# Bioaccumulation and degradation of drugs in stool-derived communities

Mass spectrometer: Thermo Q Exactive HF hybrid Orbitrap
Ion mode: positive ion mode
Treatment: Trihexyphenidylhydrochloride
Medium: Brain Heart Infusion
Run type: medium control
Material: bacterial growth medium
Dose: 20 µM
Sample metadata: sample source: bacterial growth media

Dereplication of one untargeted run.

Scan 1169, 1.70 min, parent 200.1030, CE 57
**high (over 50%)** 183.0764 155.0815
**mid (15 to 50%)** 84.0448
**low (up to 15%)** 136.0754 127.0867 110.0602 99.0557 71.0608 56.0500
Composition C8H14N3O3+; not identified further.
Candidates for C8H13N3O3 [M+H]+, with the chance of each: 27% 3-[(2S,5S)-5-methyl-3,6-dioxopiperazin-2-yl]propanamide, CC1NC(=O)C(CCC(N)=O)NC1=O | 73% not listed
Annotated peaks: m/z 84.0448 C4H6NO+ (loss of C4H8N2O2) | m/z 99.0557 C4H7N2O+ (loss of C4H7NO2) | m/z 110.0602 C6H8NO+ (loss of C2H6N2O2) | m/z 127.0867 C6H11N2O+ (loss of C2H3NO2) | m/z 155.0815 C7H11N2O2+ (loss of CH3NO) | m/z 183.0764 C8H11N2O3+ (loss of NH3)

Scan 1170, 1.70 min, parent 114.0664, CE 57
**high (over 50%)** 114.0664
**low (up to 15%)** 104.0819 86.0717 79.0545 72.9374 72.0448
Composition C4H8N3O+; not identified further. May be an in-source fragment.
Annotated peaks: m/z 72.0448 C3H6NO+ (loss of CH2N2) | m/z 86.0717 C3H8N3+ (loss of CO) | m/z 114.0664 precursor

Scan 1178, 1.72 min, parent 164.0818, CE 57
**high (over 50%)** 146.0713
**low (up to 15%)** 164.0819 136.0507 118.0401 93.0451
Ion C8H10N3O+, likely [M+H]+ of C8H9N3O; structure open.
Annotated peaks: m/z 118.0401 C6H4N3+ (loss of C2H6O) | m/z 136.0507 C6H6N3O+ (loss of C2H4) | m/z 146.0713 C8H8N3+ (loss of H2O) | m/z 164.0819 precursor

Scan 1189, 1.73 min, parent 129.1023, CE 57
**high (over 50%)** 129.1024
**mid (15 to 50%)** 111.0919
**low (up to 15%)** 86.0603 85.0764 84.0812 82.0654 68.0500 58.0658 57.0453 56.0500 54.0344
Ion C6H13N2O+, likely [M+H]+ of C6H12N2O; structure open.
Candidates for C6H12N2O [M+H]+, with the chance of each: 11% 1-(1,4,5,6-tetrahydropyrimidin-2-yl)ethanol, CC(O)C1=NCCCN1 | 89% not listed
Annotated peaks: m/z 54.0344 C3H4N+ (loss of C3H9NO) | m/z 56.0500 C3H6N+ (loss of C3H7NO) | m/z 58.0658 C3H8N+ (loss of C3H5NO) | m/z 84.0812 C5H10N+ (loss of CH3NO) | m/z 85.0764 C4H9N2+ (loss of C2H4O) | m/z 86.0603 C4H8NO+ (loss of C2H5N) | m/z 111.0919 C6H11N2+ (loss of H2O) | m/z 129.1024 precursor

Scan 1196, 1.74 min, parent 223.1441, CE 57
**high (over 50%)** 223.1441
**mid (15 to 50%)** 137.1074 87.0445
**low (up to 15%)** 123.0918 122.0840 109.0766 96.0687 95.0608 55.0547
Composition C12H19N2O2+; not identified further.
Annotated peaks: m/z 87.0445 C4H7O2+ (loss of C8H12N2) | m/z 95.0608 C5H7N2+ (loss of C7H12O2) | m/z 137.1074 C8H13N2+ (loss of C4H6O2) | m/z 223.1441 precursor

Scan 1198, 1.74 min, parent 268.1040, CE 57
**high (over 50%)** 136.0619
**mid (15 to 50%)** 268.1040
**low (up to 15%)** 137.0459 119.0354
Level 2: Adenosine | C10H13N5O4 | [M+H]+ | c1nc2c(N)ncnc2n1C1OC(CO)C(O)C1O Regioisomers cannot be ruled out by MS2.
Annotated peaks: m/z 119.0354 C5H3N4+ (loss of C5H11NO4) | m/z 136.0619 C5H6N5+ protonated adenine | m/z 137.0459 C5H5N4O+ (loss of C5H9NO3) | m/z 268.1040 precursor

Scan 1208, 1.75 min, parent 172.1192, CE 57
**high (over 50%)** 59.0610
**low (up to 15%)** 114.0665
Composition C6H14N5O+; not identified further.
Annotated peaks: m/z 59.0610 C2H7N2+ (loss of C4H7N3O) | m/z 114.0665 C4H8N3O+ (loss of C2H6N2)

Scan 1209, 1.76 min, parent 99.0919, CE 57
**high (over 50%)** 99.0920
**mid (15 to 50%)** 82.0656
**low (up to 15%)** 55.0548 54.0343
Composition C5H11N2+; not identified further.
Candidates for C5H10N2 [M+H]+, with the chance of each: 44% 5-aminopentanenitrile, N#CCCCCN | 56% not listed
Annotated peaks: m/z 55.0548 C4H7+ (loss of CH4N2) | m/z 82.0656 C5H8N+ (loss of NH3) | m/z 99.0920 precursor

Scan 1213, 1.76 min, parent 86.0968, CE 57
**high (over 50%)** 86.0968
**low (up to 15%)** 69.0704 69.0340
Composition C5H12N+; not identified further.
Annotated peaks: m/z 69.0704 C5H9+ (loss of NH3) | m/z 86.0968 precursor

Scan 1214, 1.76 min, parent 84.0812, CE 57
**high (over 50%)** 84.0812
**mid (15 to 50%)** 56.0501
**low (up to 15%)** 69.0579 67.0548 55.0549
Composition C5H10N+; not identified further.
Candidates, with the chance of each: 14% Prolinol, OCC1CCCN1 as [M+H-H2O]+ | 10% piperidin-3-ol, OC1CCCNC1 as [M+H-H2O]+ | 5% Tetrahydropyridine, C1=CNCCC1 as [M+H]+ | 71% not listed
Annotated peaks: m/z 55.0549 C4H7+ (loss of CH3N) | m/z 56.0501 C3H6N+ (loss of C2H4) | m/z 67.0548 C5H7+ (loss of NH3) | m/z 84.0812 precursor

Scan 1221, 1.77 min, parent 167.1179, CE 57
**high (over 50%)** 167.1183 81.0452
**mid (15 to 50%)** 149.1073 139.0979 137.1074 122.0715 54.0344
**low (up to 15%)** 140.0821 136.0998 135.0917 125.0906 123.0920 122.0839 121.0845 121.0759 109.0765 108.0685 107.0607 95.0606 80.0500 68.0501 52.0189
Composition C9H15N2O+; not identified further.
Annotated peaks: m/z 54.0344 C3H4N+ (loss of C6H11NO) | m/z 81.0452 C4H5N2+ (loss of C5H10O) | m/z 95.0606 C5H7N2+ (loss of C4H8O) | m/z 121.0759 C7H9N2+ (loss of C2H6O) | m/z 135.0917 C8H11N2+ (loss of CH4O) | m/z 137.1074 C8H13N2+ (loss of CH2O) | m/z 149.1073 C9H13N2+ (loss of H2O) | m/z 167.1183 precursor

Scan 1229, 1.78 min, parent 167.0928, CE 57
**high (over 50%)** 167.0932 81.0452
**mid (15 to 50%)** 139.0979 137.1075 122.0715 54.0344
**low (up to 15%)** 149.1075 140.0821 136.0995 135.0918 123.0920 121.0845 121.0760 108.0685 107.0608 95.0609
Composition C7H11N4O+; not identified further.
Annotated peaks: m/z 54.0344 C3H4N+ (loss of C4H7N3O) | m/z 81.0452 C4H5N2+ (loss of C3H6N2O) | m/z 95.0609 C5H7N2+ (loss of C2H4N2O) | m/z 122.0715 C6H8N3+ (loss of CH3NO) | m/z 139.0979 C6H11N4+ (loss of CO) | m/z 167.0932 precursor

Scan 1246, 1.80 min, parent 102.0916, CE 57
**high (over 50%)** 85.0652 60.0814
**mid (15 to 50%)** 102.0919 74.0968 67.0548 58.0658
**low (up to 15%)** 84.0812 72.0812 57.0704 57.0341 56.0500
Composition C5H12NO+; not identified further.
Annotated peaks: m/z 56.0500 C3H6N+ (loss of C2H6O) | m/z 57.0341 C3H5O+ (loss of C2H7N) | m/z 57.0704 C4H9+ (loss of CH3NO) | m/z 58.0658 C3H8N+ (loss of C2H4O) | m/z 60.0814 C3H10N+ (loss of C2H2O) | m/z 67.0548 C5H7+ (loss of H2O + NH3) | m/z 72.0812 C4H10N+ (loss of CH2O) | m/z 74.0968 C4H12N+ (loss of CO) | m/z 84.0812 C5H10N+ (loss of H2O) | m/z 85.0652 C5H9O+ (loss of NH3) | m/z 102.0919 precursor

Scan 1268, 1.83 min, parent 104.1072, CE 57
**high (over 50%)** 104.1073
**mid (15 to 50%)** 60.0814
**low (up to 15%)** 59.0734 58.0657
Choline, C[N+](C)(C)CCO; C5H14NO, [M]+. No standard was run. Class: Organonitrogen compounds.
Candidates for C5H14NO [M]+, with the chance of each: 93% Choline, C[N+](C)(C)CCO | 7% not listed
Annotated peaks: m/z 58.0657 C3H8N+ dimethyliminium | m/z 60.0814 C3H10N+ protonated trimethylamine | m/z 104.1073 precursor

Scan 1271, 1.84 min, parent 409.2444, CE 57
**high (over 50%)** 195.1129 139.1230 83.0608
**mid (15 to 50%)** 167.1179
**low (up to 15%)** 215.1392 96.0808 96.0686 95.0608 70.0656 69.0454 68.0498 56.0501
Ion C20H33N4O5+, likely [M+H]+ of C20H32N4O5; structure open. Class: Carboxylic acids and derivatives.
Candidates for C20H32N4O5 [M+H]+, with the chance of each: 7% CC(C)C(NC(=O)C1CCCN1C(=O)C1CCCN1C(=O)C1CCCN1)C(=O)O (in silico) | 5% CC(C)C(NC(=O)C1CCCN1C(=O)C1CCCN1)C(=O)N1CCCC1C(=O)O (in silico) | 88% not listed
Annotated peaks: m/z 56.0501 C3H6N+ | m/z 70.0656 C4H8N+ | m/z 83.0608 C4H7N2+ | m/z 95.0608 C5H7N2+ | m/z 139.1230 C8H15N2+ | m/z 167.1179 C9H15N2O+ | m/z 195.1129 C10H15N2O2+ | m/z 215.1392 C10H19N2O3+ (loss of C10H14N2O2)

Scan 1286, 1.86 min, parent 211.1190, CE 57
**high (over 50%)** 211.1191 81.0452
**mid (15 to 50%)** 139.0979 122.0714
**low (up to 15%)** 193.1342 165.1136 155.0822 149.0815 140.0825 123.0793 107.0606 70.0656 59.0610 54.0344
Ion C9H15N4O2+, likely [M+H]+ of C9H14N4O2; structure open.
Candidates for C9H14N4O2 [M+H]+, with the chance of each: 19% Cc1ncc(CNC(=O)C(C)O)c(N)n1 (in silico) | 81% not listed
Annotated peaks: m/z 54.0344 C3H4N+ (loss of C6H11N3O2) | m/z 81.0452 C4H5N2+ (loss of C5H10N2O2) | m/z 122.0714 C6H8N3+ (loss of C3H7NO2) | m/z 139.0979 C6H11N4+ (loss of C3H4O2) | m/z 165.1136 C8H13N4+ (loss of CH2O2) | m/z 211.1191 precursor

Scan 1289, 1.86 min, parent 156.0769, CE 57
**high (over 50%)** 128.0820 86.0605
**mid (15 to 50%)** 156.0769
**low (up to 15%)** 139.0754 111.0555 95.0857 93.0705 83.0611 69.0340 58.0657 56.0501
Composition C6H10N3O2+; not identified further.
Annotated peaks: m/z 58.0657 C3H8N+ (loss of C3H2N2O2) | m/z 69.0340 C4H5O+ (loss of C2H5N3O) | m/z 86.0605 C4H8NO+ (loss of C2H2N2O) | m/z 111.0555 C5H7N2O+ (loss of CH3NO) | m/z 128.0820 C5H10N3O+ (loss of CO) | m/z 139.0754 C6H9N3O+• | m/z 156.0769 precursor

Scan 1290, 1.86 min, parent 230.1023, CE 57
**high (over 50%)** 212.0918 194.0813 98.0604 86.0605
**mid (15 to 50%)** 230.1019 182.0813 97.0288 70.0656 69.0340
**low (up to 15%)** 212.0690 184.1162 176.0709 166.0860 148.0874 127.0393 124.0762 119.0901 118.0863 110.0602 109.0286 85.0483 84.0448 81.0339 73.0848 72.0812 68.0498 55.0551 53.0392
Composition C10H16NO5+; not identified further.
Candidates for C10H17NO6 [M+H-H2O]+, with the chance of each: 21% 1-[(2,3,4,5-tetrahydroxyoxan-2-yl)methyl]pyrrolidin-2-one, O=C1CCCN1CC1(O)OCC(O)C(O)C1O | 8% O=C1CCCN1CC1(O)OC(CO)C(O)C1O (in silico) | 71% not listed
Annotated peaks: m/z 69.0340 C4H5O+ (loss of C6H11NO4) | m/z 70.0656 C4H8N+ (loss of C6H8O5) | m/z 72.0812 C4H10N+ (loss of C6H6O5) | m/z 81.0339 C5H5O+ (loss of C5H11NO4) | m/z 84.0448 C4H6NO+ (loss of C6H10O4) | m/z 86.0605 C4H8NO+ (loss of C6H8O4) | m/z 97.0288 C5H5O2+ (loss of C5H11NO3) | m/z 98.0604 C5H8NO+ (loss of C5H8O4) | m/z 109.0286 C6H5O2+ (loss of C4H11NO3) | m/z 110.0602 C6H8NO+ (loss of C4H8O4) | m/z 118.0863 C5H12NO2+ (loss of C5H4O3) | m/z 176.0709 C10H10NO2+ (loss of 3 H2O) | m/z 182.0813 C9H12NO3+ (loss of CH4O2) | m/z 194.0813 C10H12NO3+ (loss of 2 H2O) | m/z 212.0918 C10H14NO4+ (loss of H2O) | m/z 230.1019 precursor

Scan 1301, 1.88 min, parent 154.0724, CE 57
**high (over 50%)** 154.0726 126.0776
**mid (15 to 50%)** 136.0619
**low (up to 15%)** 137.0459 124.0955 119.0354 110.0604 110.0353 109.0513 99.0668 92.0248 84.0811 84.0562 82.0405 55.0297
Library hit: Nc1ncnc(N)c1NC=O; C5H7N5O; [M+H]+.
Annotated peaks: m/z 55.0297 C2H3N2+ (loss of C3H5N3O) | m/z 82.0405 C3H4N3+ (loss of C2H4N2O) | m/z 84.0562 C3H6N3+ (loss of C2H2N2O) | m/z 92.0248 C4H2N3+ (loss of CH6N2O) | m/z 109.0513 C4H5N4+ (loss of CH3NO) | m/z 110.0353 C4H4N3O+ (loss of CH4N2) | m/z 119.0354 C5H3N4+ (loss of H2O + NH3) | m/z 136.0619 C5H6N5+ (loss of H2O) | m/z 137.0459 C5H5N4O+ (loss of NH3) | m/z 154.0726 precursor

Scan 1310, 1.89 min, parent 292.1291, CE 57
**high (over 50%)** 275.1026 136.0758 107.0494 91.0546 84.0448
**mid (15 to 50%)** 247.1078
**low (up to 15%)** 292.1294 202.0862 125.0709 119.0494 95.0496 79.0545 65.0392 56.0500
Composition C14H18N3O4+; not identified further.
Candidates for C14H17N3O4 [M+H]+, with the chance of each: 12% NC(=O)CCC1NC(=O)C(Cc2ccc(O)cc2)NC1=O (in silico) | 88% not listed
Annotated peaks: m/z 56.0500 C3H6N+ | m/z 84.0448 C4H6NO+ | m/z 91.0546 C7H7+ | m/z 107.0494 C7H7O+ (loss of C7H11N3O3) | m/z 119.0494 C8H7O+ (loss of C6H11N3O3) | m/z 136.0758 C8H10NO+ (loss of C6H8N2O3) | m/z 202.0862 C12H12NO2+ (loss of C2H6N2O2) | m/z 247.1078 C13H15N2O3+ (loss of CH3NO) | m/z 275.1026 C14H15N2O4+ (loss of NH3) | m/z 292.1294 precursor
